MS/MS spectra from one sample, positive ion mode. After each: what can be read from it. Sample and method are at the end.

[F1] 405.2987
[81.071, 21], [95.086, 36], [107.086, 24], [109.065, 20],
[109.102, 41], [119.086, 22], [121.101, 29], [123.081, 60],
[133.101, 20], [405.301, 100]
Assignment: The ion is C23H42NaO4+. This ion alone may not settle the call. (p = 0.93). Eluted at 10.7 min.
Annotated peaks: 81.071 = C6H9+; 95.086 = C7H11+; 107.086 = C8H11+; 109.065 = C7H9O+; 109.102 = C8H13+; 119.086 = C9H11+; 405.301 = C23H42NaO4+ (precursor)

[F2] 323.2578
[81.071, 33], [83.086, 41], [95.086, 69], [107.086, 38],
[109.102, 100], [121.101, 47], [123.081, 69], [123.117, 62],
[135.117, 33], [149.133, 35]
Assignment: Level 3: related to FA 18:2, with +C2H2O (+42.0106 Da). Ion C20H35O3+, neutral C20H34O3. The formula is firmer than the structure. Eluted at 10.8 min.
Annotated peaks: 81.071 = C6H9+; 83.086 = C6H11+; 95.086 = C7H11+; 107.086 = C8H11+; 109.102 = C8H13+; 123.117 = C9H15+; 149.133 = C11H17+

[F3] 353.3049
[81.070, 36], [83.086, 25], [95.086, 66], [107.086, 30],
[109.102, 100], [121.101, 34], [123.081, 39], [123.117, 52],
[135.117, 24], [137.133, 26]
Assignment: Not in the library, but it fragments like FA 20:2 offset by +44.0262 = +C2H4O. Ion C22H41O3+, neutral C22H40O3. The link is tentative. Eluted at 10.9 min.
Annotated peaks: 81.070 = C6H9+; 83.086 = C6H11+; 95.086 = C7H11+; 107.086 = C8H11+; 109.102 = C8H13+; 123.117 = C9H15+; 137.133 = C10H17+

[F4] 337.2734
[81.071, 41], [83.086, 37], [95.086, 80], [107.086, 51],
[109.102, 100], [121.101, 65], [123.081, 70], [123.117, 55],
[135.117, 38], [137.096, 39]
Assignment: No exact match. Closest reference: MG 16:1 ([M+H-H2O]+ 311.2581), shifted by +26.0157 (+C2H2). That gives C21H37O3+. The scaffold is a hypothesis. Eluted at 10.5 min.
Annotated peaks: 81.071 = C6H9+; 83.086 = C6H11+; 95.086 = C7H11+; 107.086 = C8H11+; 109.102 = C8H13+; 123.117 = C9H15+

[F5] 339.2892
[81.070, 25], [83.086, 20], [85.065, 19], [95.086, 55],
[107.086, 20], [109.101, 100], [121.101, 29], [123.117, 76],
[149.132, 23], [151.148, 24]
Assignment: The ion is C21H39O3+. (p = 0.99). Eluted at 10.8 min.
Annotated peaks: 81.070 = C6H9+; 83.086 = C6H11+; 85.065 = C5H9O+; 95.086 = C7H11+; 107.086 = C8H11+; 109.101 = C8H13+; 123.117 = C9H15+; 149.132 = C11H17+; 151.148 = C11H19+

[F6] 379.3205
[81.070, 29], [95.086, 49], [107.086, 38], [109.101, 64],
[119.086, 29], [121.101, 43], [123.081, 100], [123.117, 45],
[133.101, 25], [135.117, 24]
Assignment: The ion is C24H43O3+. (p = 0.95). Eluted at 10.7 min.
Annotated peaks: 81.070 = C6H9+; 95.086 = C7H11+; 107.086 = C8H11+; 109.101 = C8H13+; 119.086 = C9H11+; 123.117 = C9H15+

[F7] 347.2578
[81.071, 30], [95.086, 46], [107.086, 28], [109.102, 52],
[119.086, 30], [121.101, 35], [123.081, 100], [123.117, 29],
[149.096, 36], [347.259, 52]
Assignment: The ion is C22H35O3+. (p = 1.00). Eluted at 11.0 min.
Annotated peaks: 81.071 = C6H9+; 95.086 = C7H11+; 107.086 = C8H11+; 109.102 = C8H13+; 119.086 = C9H11+; 123.117 = C9H15+; 347.259 = C22H35O3+ (precursor)

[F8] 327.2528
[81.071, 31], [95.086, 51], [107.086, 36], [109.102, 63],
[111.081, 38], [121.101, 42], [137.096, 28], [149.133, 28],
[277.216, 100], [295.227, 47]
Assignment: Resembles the [M+H-H2O]+ spectrum of FA 18:1;O methyl ester (m/z 295.2632); the precursor differs by +O2. That gives C19H35O4+. The scaffold is a hypothesis. Eluted at 10.5 min.
Annotated peaks: 81.071 = C6H9+; 95.086 = C7H11+; 107.086 = C8H11+; 109.102 = C8H13+; 111.081 = C7H11O+; 149.133 = C11H17+; 277.216 = C18H29O2+ (loss of CH6O2); 295.227 = C18H31O3+ (loss of CH4O)

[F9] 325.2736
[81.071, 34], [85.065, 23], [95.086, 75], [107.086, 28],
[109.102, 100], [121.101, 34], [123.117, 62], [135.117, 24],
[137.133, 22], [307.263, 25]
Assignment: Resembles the [M+H]+ spectrum of FA 20:2 (m/z 309.2788); the precursor differs by +O. Ion C20H37O3+, neutral C20H36O3. Most simply an extra oxygen (hydroxylated or oxidized form), position undetermined. The link is tentative. Eluted at 10.7 min.
Annotated peaks: 81.071 = C6H9+; 85.065 = C5H9O+; 95.086 = C7H11+; 107.086 = C8H11+; 109.102 = C8H13+; 123.117 = C9H15+; 137.133 = C10H17+

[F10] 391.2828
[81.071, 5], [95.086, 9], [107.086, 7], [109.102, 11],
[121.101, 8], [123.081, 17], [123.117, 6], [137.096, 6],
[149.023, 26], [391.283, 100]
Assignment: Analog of 5-(1,2,4a,5-tetramethyl-7-oxo-3,4,8,8a-tetrahydro-2H-naphthalen-1-yl)-3-methylpentanoic acid (CC1=CC(=O)CC2C1(C)CCC(C)C2(C)CCC(C)CC(=O)O); mass difference +70.0419, +C4H6O. Formula C24H38O4, [M+H]+. The scaffold is a hypothesis. Eluted at 10.6 min.
Annotated peaks: 81.071 = C6H9+; 95.086 = C7H11+; 107.086 = C8H11+; 109.102 = C8H13+; 123.117 = C9H15+; 391.283 = C24H39O4+ (precursor)

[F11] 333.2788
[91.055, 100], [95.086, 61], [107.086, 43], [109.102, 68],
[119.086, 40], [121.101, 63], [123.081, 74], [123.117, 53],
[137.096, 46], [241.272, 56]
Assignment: The ion is C22H37O2+. (p = 1.00). Eluted at 10.6 min.
Annotated peaks: 91.055 = C7H7+; 95.086 = C7H11+; 107.086 = C8H11+; 109.102 = C8H13+; 119.086 = C9H11+; 123.117 = C9H15+

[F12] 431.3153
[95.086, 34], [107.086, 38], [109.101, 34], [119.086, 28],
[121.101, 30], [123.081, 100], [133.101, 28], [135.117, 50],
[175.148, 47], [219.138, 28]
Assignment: The ion is C27H43O4+. (p = 1.00). Eluted at 10.8 min.
Annotated peaks: 95.086 = C7H11+; 107.086 = C8H11+; 109.101 = C8H13+; 119.086 = C9H11+; 175.148 = C13H19+; 219.138 = C14H19O2+

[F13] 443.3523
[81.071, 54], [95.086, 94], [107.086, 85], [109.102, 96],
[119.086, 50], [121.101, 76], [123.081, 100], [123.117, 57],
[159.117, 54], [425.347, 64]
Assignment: The ion is C29H47O3+. (p = 1.00). Eluted at 10.9 min.
Annotated peaks: 81.071 = C6H9+; 95.086 = C7H11+; 107.086 = C8H11+; 109.102 = C8H13+; 119.086 = C9H11+; 123.117 = C9H15+; 159.117 = C12H15+

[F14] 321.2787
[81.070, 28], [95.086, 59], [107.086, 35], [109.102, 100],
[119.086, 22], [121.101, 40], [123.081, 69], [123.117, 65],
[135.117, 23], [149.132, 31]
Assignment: The ion is C21H37O2+. (p = 0.99). Eluted at 10.8 min.
Annotated peaks: 81.070 = C6H9+; 95.086 = C7H11+; 107.086 = C8H11+; 109.102 = C8H13+; 119.086 = C9H11+; 123.117 = C9H15+; 149.132 = C11H17+

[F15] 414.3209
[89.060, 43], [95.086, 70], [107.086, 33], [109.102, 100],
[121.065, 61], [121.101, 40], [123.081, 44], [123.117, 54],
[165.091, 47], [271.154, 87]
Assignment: Likely formula C23H40O5 ([M+NH4]+, ion C23H44NO5+). (p = 0.95). Eluted at 10.6 min.
Annotated peaks: 95.086 = C7H11+; 107.086 = C8H11+; 109.102 = C8H13+; 121.065 = C8H9O+; 123.117 = C9H15+; 165.091 = C10H13O2+; 271.154 = C14H23O5+

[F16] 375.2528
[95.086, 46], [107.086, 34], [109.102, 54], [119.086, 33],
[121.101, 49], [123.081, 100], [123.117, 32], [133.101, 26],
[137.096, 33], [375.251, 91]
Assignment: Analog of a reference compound (CC(C(=O)O)C1CCC2(C)C3C(=O)C=C4C(CCC(=O)C4(C)C)C3(C)CCC12C); mass difference -26.0157, -C2H2. Likely C23H34O4, observed as [M+H]+. The scaffold is a hypothesis. Eluted at 10.7 min.
Annotated peaks: 95.086 = C7H11+; 107.086 = C8H11+; 109.102 = C8H13+; 119.086 = C9H11+; 123.117 = C9H15+; 375.251 = C23H35O4+ (precursor)

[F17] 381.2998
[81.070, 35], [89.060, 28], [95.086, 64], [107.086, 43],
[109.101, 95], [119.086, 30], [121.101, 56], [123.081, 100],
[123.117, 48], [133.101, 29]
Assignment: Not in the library, but it fragments like Methyl Deoxycholate (COC(=O)CCC(C)C1CCC2C3CCC4CC(O)CCC4(C)C3CC(O)C12C) offset by -26.0157 = -C2H2. That gives C23H40O4 ([M+H]+). The scaffold is a hypothesis. Eluted at 10.9 min.
Annotated peaks: 81.070 = C6H9+; 95.086 = C7H11+; 107.086 = C8H11+; 109.101 = C8H13+; 119.086 = C9H11+; 123.117 = C9H15+

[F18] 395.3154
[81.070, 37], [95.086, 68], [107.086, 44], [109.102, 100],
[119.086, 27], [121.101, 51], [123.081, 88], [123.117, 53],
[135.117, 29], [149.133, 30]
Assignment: The ion is C24H43O4+. (p = 0.98). Eluted at 10.8 min.
Annotated peaks: 81.070 = C6H9+; 95.086 = C7H11+; 107.086 = C8H11+; 109.102 = C8H13+; 119.086 = C9H11+; 123.117 = C9H15+; 149.133 = C11H17+

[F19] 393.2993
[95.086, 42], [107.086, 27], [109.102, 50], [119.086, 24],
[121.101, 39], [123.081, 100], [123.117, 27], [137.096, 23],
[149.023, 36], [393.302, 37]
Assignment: The ion is C24H41O4+. (p = 0.99). Eluted at 10.5 min.
Annotated peaks: 95.086 = C7H11+; 107.086 = C8H11+; 109.102 = C8H13+; 119.086 = C9H11+; 123.117 = C9H15+; 149.023 = C8H5O3+; 393.302 = C24H41O4+ (precursor)

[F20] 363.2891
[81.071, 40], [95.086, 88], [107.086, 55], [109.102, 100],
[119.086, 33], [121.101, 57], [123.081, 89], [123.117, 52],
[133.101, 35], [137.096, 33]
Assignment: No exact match. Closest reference: FA 20:3 ([M+H]+ 307.2632), shifted by +56.0262 (+C3H4O). Likely C23H38O3, observed as [M+H]+. The link is tentative. Eluted at 10.7 min.
Annotated peaks: 81.071 = C6H9+; 95.086 = C7H11+; 107.086 = C8H11+; 109.102 = C8H13+; 119.086 = C9H11+; 123.117 = C9H15+

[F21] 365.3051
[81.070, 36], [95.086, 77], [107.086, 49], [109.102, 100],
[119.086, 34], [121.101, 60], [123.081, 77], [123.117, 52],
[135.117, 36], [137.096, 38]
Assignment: Level 3: related to FA 20:3, with +C3H6O (+58.0419 Da). Ion C23H41O3+, neutral C23H40O3. The scaffold is a hypothesis. Eluted at 10.6 min.
Annotated peaks: 81.070 = C6H9+; 95.086 = C7H11+; 107.086 = C8H11+; 109.102 = C8H13+; 119.086 = C9H11+; 123.117 = C9H15+

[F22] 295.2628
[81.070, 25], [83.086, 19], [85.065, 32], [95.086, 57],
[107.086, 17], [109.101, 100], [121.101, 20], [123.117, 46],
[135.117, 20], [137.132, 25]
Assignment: Likely formula C19H34O2 ([M+H]+, ion C19H35O2+). (p = 0.75). Eluted at 10.8 min.
Annotated peaks: 81.070 = C6H9+; 83.086 = C6H11+; 85.065 = C5H9O+; 95.086 = C7H11+; 107.086 = C8H11+; 109.101 = C8H13+; 123.117 = C9H15+; 137.132 = C10H17+

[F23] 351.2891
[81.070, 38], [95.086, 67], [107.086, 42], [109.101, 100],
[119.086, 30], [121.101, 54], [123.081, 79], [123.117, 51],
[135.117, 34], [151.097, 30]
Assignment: The ion is C22H39O3+. (p = 0.98). Eluted at 10.9 min.
Annotated peaks: 81.070 = C6H9+; 95.086 = C7H11+; 107.086 = C8H11+; 109.101 = C8H13+; 119.086 = C9H11+; 123.117 = C9H15+

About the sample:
Source given for the study: environmental samples
Instrument: Q Exactive
Method: positive mode
Extract: PPL solid-phase extraction
Material: seawater dissolved organic matter
Study: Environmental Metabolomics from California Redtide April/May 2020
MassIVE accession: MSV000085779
